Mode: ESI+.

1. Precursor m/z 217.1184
strong (>30%): 72.081 [C4H10N+]
medium (5-30%): 86.061 [C4H8NO+] 158.081 [C7H12NO3+ (C2H5NO lost)]
weak (<5%): 118.087 128.071 140.071
Assignment: Ion C9H17N2O4+, likely [M+H]+ of C9H16N2O4; structure open. Confidence 0.86. Retention 2.2 min.
Candidates for C9H16N2O4 [M+H]+, with the chance of each: 0.16 CC(=O)NCCCC(=O)NC(C)C(=O)O (in silico); 0.84 something else

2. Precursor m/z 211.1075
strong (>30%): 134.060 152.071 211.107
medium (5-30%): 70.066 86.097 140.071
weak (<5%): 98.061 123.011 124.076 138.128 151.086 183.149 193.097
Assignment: Not annotated. Retention 2.2 min.

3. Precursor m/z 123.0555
strong (>30%): 123.055 [precursor]
medium (5-30%): 80.050 [C5H6N+ (HNCO lost)] 94.053 [C5H6N2+•] 95.050 95.061 [C5H7N2+ (CO lost)]
weak (<5%): 79.055 96.045 [C5H6NO+ (HCN lost)] 105.045 [C6H5N2+ (H2O lost)] 106.029 [C6H4NO+ (NH3 lost)]
Assignment: Ion C6H7N2O+, likely [M+H]+ of C6H6N2O; structure open. Confidence 0.92. Retention 2.3 min.
Candidates for C6H6N2O [M+H]+, with the chance of each: 0.46 Isonicotinamide, NC(=O)c1ccncc1; 0.11 Nicotinamide, NC(=O)c1cccnc1; 0.43 something else

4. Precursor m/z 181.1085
strong (>30%): 84.960 139.098 [C6H11N4+ (C2H2O lost)] 181.109 [precursor]
medium (5-30%): 97.076 [C5H9N2+ (C3H4N2O lost)] 102.971 110.072 [C5H8N3+ (C3H5NO lost)] 120.981 121.076 [C7H9N2+ (CH4N2O lost)] 126.090 135.068 163.087 163.098 [C8H11N4+ (H2O lost)]
weak (<5%): 98.072 [C4H8N3+ (C4H5NO lost)] 122.060
Assignment: Ion C8H13N4O+, likely [M+H]+ of C8H12N4O; structure open. Confidence 0.92. Retention 2.3 min.

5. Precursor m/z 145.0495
strong (>30%): 86.061 99.045 [C5H7O2+ (CH2O2 lost)] 145.050 [precursor]
medium (5-30%): 71.050 [C4H7O+ (C2H2O3 lost)] 81.034 [C5H5O+ (CH2O2 + H2O lost)] 83.013 [C4H3O2+ (C2H6O2 lost)] 83.050 [C5H7O+ (CH2O3 lost)] 85.029 [C4H5O2+ (C2H4O2 lost)] 97.029 [C5H5O2+ (CH4O2 lost)] 100.076 113.028 121.966 122.019 127.039 [C6H7O3+ (H2O lost)]
Assignment: Ion formula C6H9O4+; adduct and structure open. Confidence 1.00. Retention 2.3 min.

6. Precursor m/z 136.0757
strong (>30%): 91.055 [C7H7+ (CH3NO lost)] 126.055 136.076 [precursor]
medium (5-30%): 81.045 108.045 [C6H6NO+ (C2H4 lost)] 108.056 109.040 119.049 [C8H7O+ (NH3 lost)]
weak (<5%): 72.938 80.050 [C5H6N+ (C3H4O lost)] 90.948 118.065 [C8H8N+ (H2O lost)] 119.060 125.961
Assignment: Ion formula C8H10NO+; adduct and structure open. Confidence 0.99. Retention 2.4 min.

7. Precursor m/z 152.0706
strong (>30%): 134.060 [C8H8NO+ (H2O lost)] 152.070 [precursor]
medium (5-30%): 92.050 [C6H6N+ (C2H4O2 lost)] 106.066 [C7H8N+ (CH2O2 lost)] 110.035 110.060 [C6H8NO+ (C2H2O lost)] 124.076 [C7H10NO+ (CO lost)] 125.071 134.096
weak (<5%): 79.055 [C6H7+ (C2H3NO2 lost)] 90.948 108.959 113.027 122.060 [C7H8NO+ (CH2O lost)]
Assignment: Ion formula C8H10NO2+; adduct and structure open. Confidence 1.00. Retention 2.4 min.

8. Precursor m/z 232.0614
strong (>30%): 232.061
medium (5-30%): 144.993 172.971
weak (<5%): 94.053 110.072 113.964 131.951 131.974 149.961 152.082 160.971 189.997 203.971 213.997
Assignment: Unassigned. Retention 2.4 min.

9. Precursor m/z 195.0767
strong (>30%): 125.071 [C6H9N2O+ (C3H2O2 lost)] 136.076 [C8H10NO+ (CHNO2 lost)] 195.076 [precursor]
medium (5-30%): 70.066 [C4H8N+] 151.087 [C8H11N2O+ (CO2 lost)] 152.094 153.066 [C7H9N2O2+ (C2H2O lost)] 177.102
weak (<5%): 135.092 139.086 149.012 149.107 166.985 171.076
Assignment: Ion formula C9H11N2O3+; adduct and structure open. Confidence 0.98. Retention 2.5 min.
Candidates for C9H12N2O4 [M+H-H2O]+, with the chance of each: 0.45 O=C(O)CC1NC(=O)C2CCCN2C1=O; 0.55 something else

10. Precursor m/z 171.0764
strong (>30%): 125.071 [C6H9N2O+ (CH2O2 lost)] 171.077 [precursor]
medium (5-30%): 70.066 [C4H8N+] 72.081 [C4H10N+ (C3HNO3 lost)] 80.050 [C5H6N+ (C2H5NO3 lost)] 97.076 [C5H9N2+ (C2H2O3 lost)] 108.045 [C6H6NO+ (CH5NO2 lost)] 114.055 [C5H8NO2+ (C2H3NO lost)] 126.055 [C6H8NO2+ (CH3NO lost)] 153.066 [C7H9N2O2+ (H2O lost)] 154.050 [C7H8NO3+ (NH3 lost)]
weak (<5%): 84.045 86.061 110.060
Assignment: Ion formula C7H11N2O3+; adduct and structure open. Confidence 1.00. Retention 2.5 min.

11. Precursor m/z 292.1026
strong (>30%): 142.050 [C6H8NO3+] 154.050 [C7H8NO3+]
medium (5-30%): 84.045 [C4H6NO+] 84.081 [C5H10N+] 85.040 98.061 [C5H8NO+] 107.050 [C7H7O+] 108.045 [C6H6NO+] 126.055 [C6H8NO2+] 136.076 [C8H10NO+] 144.066 [C6H10NO3+] 184.061 [C8H10NO4+] 202.071 [C8H12NO5+ (C3H6O3 lost)] 275.139
Assignment: Ion formula C11H18NO8+; adduct and structure open. Confidence 0.98. Retention 2.5 min.

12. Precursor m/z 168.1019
strong (>30%): 98.061 [C5H8NO+ (C4H6O lost)] 126.055 [C6H8NO2+ (C3H6 lost)] 140.057 150.091 [C9H12NO+ (H2O lost)] 168.102 [precursor]
medium (5-30%): 79.022 110.060 [C6H8NO+ (C3H6O lost)] 112.062 122.060 [C7H8NO+ (C2H6O lost)] 132.081 [C9H10N+ (2 H2O lost)] 134.920 138.055 [C7H8NO2+ (C2H6 lost)] 150.055 152.930
Assignment: Ion C9H14NO2+, likely [M+H]+ of C9H13NO2; structure open. Confidence 0.84. Retention 2.6 min.
Candidates for C9H13NO2 [M+H]+, with the chance of each: 0.17 4-(3-hydroxypropylamino)phenol, OCCCNc1ccc(O)cc1; 0.83 something else

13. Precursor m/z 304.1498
strong (>30%): 86.097 [C5H12N+]
medium (5-30%): 72.082 [C4H10N+] 118.087 [C5H12NO2+] 134.045 [C4H8NO4+] 141.066 [C6H9N2O2+] 159.076 [C6H11N2O3+] 171.113 [C8H15N2O2+] 187.072 [C7H11N2O4+] 191.067 [C6H11N2O5+] 230.959 273.977
weak (<5%): 110.072 [C5H8N3+] 187.108 [C8H15N2O3+] 254.959
Assignment: Ion C12H22N3O6+, likely [M+H]+ of C12H21N3O6; structure open. Confidence 0.93. Retention 2.6 min.

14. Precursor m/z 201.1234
strong (>30%): 72.081 [C4H10N+] 184.097 [C9H14NO3+ (NH3 lost)]
medium (5-30%): 84.045 [C4H6NO+] 155.118 [C8H15N2O+ (CH2O2 lost)] 201.123 [precursor]
weak (<5%): 98.061 130.050 [C5H8NO3+ (C4H9N lost)] 156.102
Assignment: Ion formula C9H17N2O3+; adduct and structure open. May be an in-source fragment. Confidence 1.00. Retention 2.6 min.

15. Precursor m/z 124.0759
strong (>30%): 124.076 [precursor]
medium (5-30%): 80.050 [C5H6N+ (C2H4O lost)] 96.045 [C5H6NO+ (C2H4 lost)] 109.053 [C6H7NO+•]
weak (<5%): 78.034 [C5H4N+ (C2H6O lost)] 79.055 [C6H7+ (CH3NO lost)] 81.058 96.081 [C6H10N+ (CO lost)] 106.029 106.066 [C7H8N+ (H2O lost)]
Assignment: Ion formula C7H10NO+; adduct and structure open. Confidence 1.00. Retention 2.6 min.

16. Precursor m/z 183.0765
strong (>30%): 119.061 [C7H7N2+ (CH2O2 + H2O lost)] 149.071 165.066 [C8H9N2O2+ (H2O lost)] 183.076 [precursor]
medium (5-30%): 82.066 [C5H8N+] 84.045 [C4H6NO+ (C4H5NO2 lost)] 137.071 [C7H9N2O+ (CH2O2 lost)] 138.128 147.055 [C8H7N2O+ (2 H2O lost)] 148.039 [C8H6NO2+ (H2O + NH3 lost)] 148.063 155.081 [C7H11N2O2+ (CO lost)] 165.102 166.074 [C8H10N2O2+•]
Assignment: Ion C8H11N2O3+, likely [M+H]+ of C8H10N2O3; structure open. Confidence 0.93. Retention 2.6 min.
Candidates for C8H10N2O3 [M+H]+, with the chance of each: 0.39 Cc1ncc(CO)c(C=NO)c1O; 0.08 Cc1c(CO)cnc(C=NO)c1O; 0.53 something else

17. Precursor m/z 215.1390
strong (>30%): 72.081 [C4H10N+] 116.071 [C5H10NO2+ (C5H9NO lost)]
medium (5-30%): 70.066 [C4H8N+] 137.071 [C7H9N2O+ (C3H10O2 lost)] 215.139 [precursor]
weak (<5%): 179.082 197.092
Assignment: Ion C10H19N2O3+, likely [M+H]+ of C10H18N2O3; structure open. Confidence 0.99. Retention 2.6 min.

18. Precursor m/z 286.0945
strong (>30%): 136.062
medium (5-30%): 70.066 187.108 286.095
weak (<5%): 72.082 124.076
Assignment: Unassigned. Retention 2.6 min.

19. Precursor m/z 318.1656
strong (>30%): 86.097 [C5H12N+]
medium (5-30%): 72.081 [C4H10N+] 84.045 [C4H6NO+] 84.082 [C5H10N+] 134.045 [C4H8NO4+] 136.062 142.086 [C7H12NO2+] 157.134 [C8H17N2O+] 185.129 [C9H17N2O2+] 201.124 [C9H17N2O3+] 205.082 [C7H13N2O5+] 229.118 [C10H17N2O4+ (C3H7NO2 lost)]
weak (<5%): 97.029 [C5H5O2+] 102.055 [C4H8NO2+]
Assignment: Ion C13H24N3O6+, likely [M+H]+ of C13H23N3O6; structure open. Confidence 0.98. Retention 2.6 min.

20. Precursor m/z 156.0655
strong (>30%): 86.061 [C4H8NO+ (C3H2O2 lost)] 98.061 [C5H8NO+ (C2H2O2 lost)] 116.071 140.071
medium (5-30%): 70.066 [C4H8N+ (C3H2O3 lost)] 71.050 [C4H7O+ (C3H3NO2 lost)] 97.008 99.044 [C5H7O2+ (C2H3NO lost)] 112.076 [C6H10NO+ (CO2 lost)] 125.003 135.068
weak (<5%): 84.045 [C4H6NO+ (C3H4O2 lost)] 84.081 [C5H10N+ (C2O3 lost)] 144.081
Assignment: Ion formula C7H10NO3+; adduct and structure open. Confidence 1.00. Retention 2.7 min.

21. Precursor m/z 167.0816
strong (>30%): 123.056 [C6H7N2O+ (C2H4O lost)] 167.080 [precursor]
medium (5-30%): 70.067 80.050 [C5H6N+ (C3H5NO2 lost)] 96.045 [C5H6NO+ (C3H5NO lost)] 107.061 [C6H7N2+ (C2H4O2 lost)] 121.065 121.076 [C7H9N2+ (CH2O2 lost)] 125.071 [C6H9N2O+ (C2H2O lost)] 137.071 [C7H9N2O+ (CH2O lost)] 139.087 [C7H11N2O+ (CO lost)] 149.070 [C8H9N2O+ (H2O lost)] 149.107 150.019
Assignment: Ion C8H11N2O2+, likely [M+H]+ of C8H10N2O2; structure open. Confidence 0.81. Retention 2.7 min.

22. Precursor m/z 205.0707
strong (>30%): 81.034 [C5H5O+] 85.029 [C4H5O2+] 97.029 [C5H5O2+] 109.029 [C6H5O2+ (C2H8O4 lost)] 127.039 [C6H7O3+ (C2H6O3 lost)]
medium (5-30%): 71.050 [C4H7O+] 99.045 [C5H7O2+] 145.069 158.955 187.060 [C8H11O5+ (H2O lost)]
weak (<5%): 73.029 [C3H5O2+] 103.039 [C4H7O3+] 145.050 205.071 [precursor]
Assignment: Ion formula C8H13O6+; adduct and structure open. Confidence 1.00. Retention 2.7 min.

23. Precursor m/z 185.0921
strong (>30%): 70.066 [C4H8N+] 157.097 [C7H13N2O2+ (CO lost)] 185.092 [precursor]
medium (5-30%): 98.060 [C5H8NO+ (C3H5NO2 lost)] 125.071 [C6H9N2O+ (C2H4O2 lost)] 137.071 [C7H9N2O+ (CH4O2 lost)] 139.087 [C7H11N2O+ (CH2O2 lost)] 149.071 [C8H9N2O+ (2 H2O lost)] 167.081 [C8H11N2O2+ (H2O lost)]
weak (<5%): 107.061 121.076
Assignment: Ion C8H13N2O3+, likely [M+H]+ of C8H12N2O3; structure open. Confidence 0.72. Retention 2.7 min.
Candidates for C8H12N2O3 [M+H]+, with the chance of each: 0.17 O=C1NC(CO)C(=O)N2CCCC12; 0.83 something else

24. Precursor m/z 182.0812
strong (>30%): 122.060 [C7H8NO+ (C2H4O2 lost)] 136.076 [C8H10NO+ (CH2O2 lost)] 164.071 [C9H10NO2+ (H2O lost)] 182.081 [precursor]
medium (5-30%): 91.055 [C7H7+ (C2H5NO3 lost)] 119.049 [C8H7O+ (CH5NO2 lost)] 123.044 [C7H7O2+ (C2H5NO lost)] 137.084 [C8H11NO+•] 140.102 150.055 [C8H8NO2+ (CH4O lost)] 164.107 165.055 [C9H9O3+ (NH3 lost)]
weak (<5%): 154.087 [C8H12NO2+ (CO lost)] 159.007
Assignment: Ion C9H12NO3+, likely [M+H]+ of C9H11NO3; structure open. Confidence 0.88. Retention 2.7 min.

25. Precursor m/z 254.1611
strong (>30%): 195.113 [C10H15N2O2+ (CH5N3 lost)] 254.161 [precursor]
medium (5-30%): 70.066 [C4H8N+] 98.060 [C5H8NO+] 125.071 [C6H9N2O+] 167.118 [C9H15N2O+ (C2H5N3O lost)] 194.129 [C10H16N3O+ (CH4N2O lost)]
weak (<5%): 237.135 [C11H17N4O2+ (NH3 lost)]
Assignment: Ion C11H20N5O2+, likely [M+H]+ of C11H19N5O2; structure open. Confidence 0.98. Retention 2.7 min.
Candidates for C11H19N5O2 [M+H]+, with the chance of each: 0.58 Verpacamide A, NC(N)=NCCCC1NC(=O)C2CCCN2C1=O; 0.42 something else

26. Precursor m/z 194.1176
strong (>30%): 135.044 [C8H7O2+ (C3H9N lost)] 194.118 [precursor]
medium (5-30%): 107.049 [C7H7O+ (C4H9NO lost)]
weak (<5%): 134.060 [C8H8NO+ (C3H8O lost)] 176.057 176.093 176.107
Assignment: Ion formula C11H16NO2+; adduct and structure open. Confidence 1.00. Retention 2.7 min.

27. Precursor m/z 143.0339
strong (>30%): 85.029 [C4H5O2+ (C2H2O2 lost)] 99.045 [C5H7O2+ (CO2 lost)] 99.055 121.966 122.019
medium (5-30%): 71.050 [C4H7O+ (C2O3 lost)] 74.061 81.034 [C5H5O+ (CH2O3 lost)] 83.013 [C4H3O2+ (C2H4O2 lost)] 86.061 97.029 [C5H5O2+ (CH2O2 lost)] 125.024 [C6H5O3+ (H2O lost)] 127.029 127.039
Assignment: Ion formula C6H7O4+; adduct and structure open. Confidence 0.99. Retention 2.7 min.

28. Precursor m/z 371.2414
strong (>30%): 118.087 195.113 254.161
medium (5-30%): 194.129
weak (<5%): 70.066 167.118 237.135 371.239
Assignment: Not annotated. Retention 2.8 min.

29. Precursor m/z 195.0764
strong (>30%): 125.071 [C6H9N2O+ (C3H2O2 lost)] 195.076 [precursor]
medium (5-30%): 70.066 [C4H8N+] 153.066 [C7H9N2O2+ (C2H2O lost)]
weak (<5%): 171.076 177.102
Assignment: Ion formula C9H11N2O3+; adduct and structure open. Confidence 1.00. Retention 2.9 min.

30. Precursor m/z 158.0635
strong (>30%): 158.063 [precursor]
medium (5-30%): 98.061 [C5H8NO+ (C2H4S lost)] 116.071 127.045 140.053 [C7H10NS+ (H2O lost)]
weak (<5%): 70.066 [C4H8N+ (C3H4OS lost)] 86.061 [C4H8NO+ (C3H4S lost)] 88.040 97.008 99.027 [C5H7S+ (C2H5NO lost)] 99.081 [C6H11O+ (CHNS lost)] 112.076 [C6H10NO+ (CH2S lost)] 125.003 140.069
Assignment: Ion formula C7H12NOS+; adduct and structure open. Likely class: Azoles. Confidence 1.00. Retention 2.9 min.

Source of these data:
Sample origin: Streptomyces sp. 11-1-2
Mass spectrometer: Q Exactive
Preparation in this study: Agar plate cultures extracted with ethyl acetate, dried, redissolved in methanol; Vanquish UHPLC, C18 column, water/acetonitrile with formic acid gradient, Q Exactive Orbitrap, mixed polarity mode.
Strain: 11-1-2
Material: agar culture ethyl acetate extract
Time: 14 days
Medium: modified maltose-yeast extract-malt extract agar
Genotype: wild type
Study: Metabolomics of plant pathogen Streptomyces sp. 11-1-2
MassIVE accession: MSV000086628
